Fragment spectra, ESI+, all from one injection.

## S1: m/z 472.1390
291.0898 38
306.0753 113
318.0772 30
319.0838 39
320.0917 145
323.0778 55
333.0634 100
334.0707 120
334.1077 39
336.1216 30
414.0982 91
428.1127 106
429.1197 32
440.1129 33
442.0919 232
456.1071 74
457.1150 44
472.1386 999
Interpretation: Ion formula C27H22NO7+; adduct and structure open. Estimated probability 0.99. CE 27.5.
Peak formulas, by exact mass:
- 472.1386 C27H22NO7+ (precursor)
- 457.1150 C26H19NO7+•
- 456.1071 C26H18NO7+ (CH4 lost)
- 442.0919 C25H16NO7+ (C2H6 lost)
- 440.1129 C26H18NO6+ (CH4O lost)
- 429.1197 C25H19NO6+•
- 428.1127 C25H18NO6+ (C2H4O lost)
- 414.0982 C24H16NO6+ (C3H6O lost)
- 334.1077 C20H16NO4+
- 334.0707 C19H12NO5+
- 333.0634 C19H11NO5+•
- 323.0778 C18H13NO5+•
- 320.0917 C19H14NO4+
- 319.0838 C19H13NO4+•
- 318.0772 C19H12NO4+
- 306.0753 C18H12NO4+
- 291.0898 C18H13NO3+•

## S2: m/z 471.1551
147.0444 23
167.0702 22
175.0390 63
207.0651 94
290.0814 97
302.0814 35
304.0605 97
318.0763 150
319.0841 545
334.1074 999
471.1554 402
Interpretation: Ion formula C27H23N2O6+; adduct and structure open. Estimated probability 0.97. CE 27.5.
Peak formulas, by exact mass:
- 471.1554 C27H23N2O6+ (precursor)
- 334.1074 C20H16NO4+
- 319.0841 C19H13NO4+•
- 318.0763 C19H12NO4+
- 304.0605 C18H10NO4+
- 290.0814 C18H12NO3+
- 207.0651 C11H11O4+
- 175.0390 C10H7O3+

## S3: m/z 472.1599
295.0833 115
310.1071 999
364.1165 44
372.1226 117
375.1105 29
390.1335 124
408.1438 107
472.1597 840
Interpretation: Ion formula C24H26NO9+; adduct and structure open. Estimated probability 0.97. CE 27.5.
Peak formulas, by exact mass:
- 472.1597 C24H26NO9+ (precursor)
- 408.1438 C23H22NO6+ (CH2O2 + H2O lost)
- 390.1335 C23H20NO5+ (CH6O4 lost)
- 372.1226 C23H18NO4+
- 310.1071 C18H16NO4+
- 295.0833 C17H13NO4+•

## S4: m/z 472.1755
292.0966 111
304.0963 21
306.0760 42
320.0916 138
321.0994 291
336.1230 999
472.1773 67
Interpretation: Ion formula C28H26NO6+; adduct and structure open. Estimated probability 0.96. CE 27.5.
Peak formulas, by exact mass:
- 472.1773 C28H26NO6+ (precursor)
- 336.1230 C20H18NO4+
- 321.0994 C19H15NO4+•
- 320.0916 C19H14NO4+
- 306.0760 C18H12NO4+
- 292.0966 C18H14NO3+

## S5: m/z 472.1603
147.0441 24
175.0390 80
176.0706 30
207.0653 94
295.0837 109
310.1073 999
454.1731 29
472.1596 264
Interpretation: Ion formula C24H26NO9+; adduct and structure open. Estimated probability 0.97. CE 27.5.
Peak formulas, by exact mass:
- 472.1596 C24H26NO9+ (precursor)
- 310.1073 C18H16NO4+
- 295.0837 C17H13NO4+•
- 207.0653 C11H11O4+
- 175.0390 C10H7O3+

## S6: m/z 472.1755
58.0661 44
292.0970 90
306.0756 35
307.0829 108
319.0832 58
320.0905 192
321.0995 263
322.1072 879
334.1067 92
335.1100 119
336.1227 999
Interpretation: Ion formula C28H26NO6+; adduct and structure open. Estimated probability 0.96. CE 27.5.
Peak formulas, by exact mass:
- 336.1227 C20H18NO4+
- 334.1067 C20H16NO4+
- 322.1072 C19H16NO4+
- 321.0995 C19H15NO4+•
- 307.0829 C18H13NO4+•
- 292.0970 C18H14NO3+
- 58.0661 C3H8N+

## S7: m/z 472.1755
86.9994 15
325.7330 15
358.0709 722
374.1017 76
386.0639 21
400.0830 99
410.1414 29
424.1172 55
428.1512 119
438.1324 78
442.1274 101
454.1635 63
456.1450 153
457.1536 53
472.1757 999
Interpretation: Formula only (level 4): ion C28H26NO6+; adduct uncertain. CE 27.5.
Peak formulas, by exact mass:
- 472.1757 C28H26NO6+ (precursor)
- 456.1450 C27H22NO6+ (CH4 lost)
- 454.1635 C28H24NO5+ (H2O lost)
- 442.1274 C26H20NO6+ (C2H6 lost)
- 438.1324 C27H20NO5+ (CH6O lost)
- 428.1512 C26H22NO5+ (C2H4O lost)
- 424.1172 C26H18NO5+ (C2H8O lost)
- 400.0830 C23H14NO6+ (C5H12 lost)
- 374.1017 C22H16NO5+ (C6H10O lost)
- 358.0709 C21H12NO5+

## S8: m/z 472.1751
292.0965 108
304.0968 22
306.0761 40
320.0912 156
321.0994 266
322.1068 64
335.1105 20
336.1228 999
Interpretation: Ion formula C28H26NO6+; adduct and structure open. Estimated probability 0.96. CE 27.5.
Peak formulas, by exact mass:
- 336.1228 C20H18NO4+
- 322.1068 C19H16NO4+
- 321.0994 C19H15NO4+•
- 320.0912 C19H14NO4+
- 306.0761 C18H12NO4+
- 292.0965 C18H14NO3+

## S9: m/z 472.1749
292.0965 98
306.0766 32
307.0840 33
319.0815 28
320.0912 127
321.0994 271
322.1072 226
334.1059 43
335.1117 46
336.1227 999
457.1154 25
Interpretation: Ion formula C28H26NO6+; adduct and structure open. Estimated probability 0.96. CE 27.5.
Peak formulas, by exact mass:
- 336.1227 C20H18NO4+
- 322.1072 C19H16NO4+
- 321.0994 C19H15NO4+•
- 320.0912 C19H14NO4+
- 292.0965 C18H14NO3+

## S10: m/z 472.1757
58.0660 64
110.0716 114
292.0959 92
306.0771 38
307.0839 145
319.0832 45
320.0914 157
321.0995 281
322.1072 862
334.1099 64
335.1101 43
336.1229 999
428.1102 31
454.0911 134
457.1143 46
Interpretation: Ion formula C28H26NO6+; adduct and structure open. Estimated probability 0.96. CE 27.5.
Peak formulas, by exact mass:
- 336.1229 C20H18NO4+
- 322.1072 C19H16NO4+
- 321.0995 C19H15NO4+•
- 320.0914 C19H14NO4+
- 307.0839 C18H13NO4+•
- 292.0959 C18H14NO3+
- 58.0660 C3H8N+

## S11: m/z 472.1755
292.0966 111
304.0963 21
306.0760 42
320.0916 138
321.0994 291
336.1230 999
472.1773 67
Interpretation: Ion formula C28H26NO6+; adduct and structure open. Estimated probability 0.96. CE 27.5.
Peak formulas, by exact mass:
- 472.1773 C28H26NO6+ (precursor)
- 336.1230 C20H18NO4+
- 321.0994 C19H15NO4+•
- 320.0916 C19H14NO4+
- 306.0760 C18H12NO4+
- 292.0966 C18H14NO3+

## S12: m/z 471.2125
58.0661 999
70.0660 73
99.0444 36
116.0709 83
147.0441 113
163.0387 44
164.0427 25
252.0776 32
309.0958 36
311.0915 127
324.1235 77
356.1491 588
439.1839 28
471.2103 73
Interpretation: Not annotated. CE 27.5.

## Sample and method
Study organism: Coptis chinensis
Mass spectrometer: Q Exactive
Data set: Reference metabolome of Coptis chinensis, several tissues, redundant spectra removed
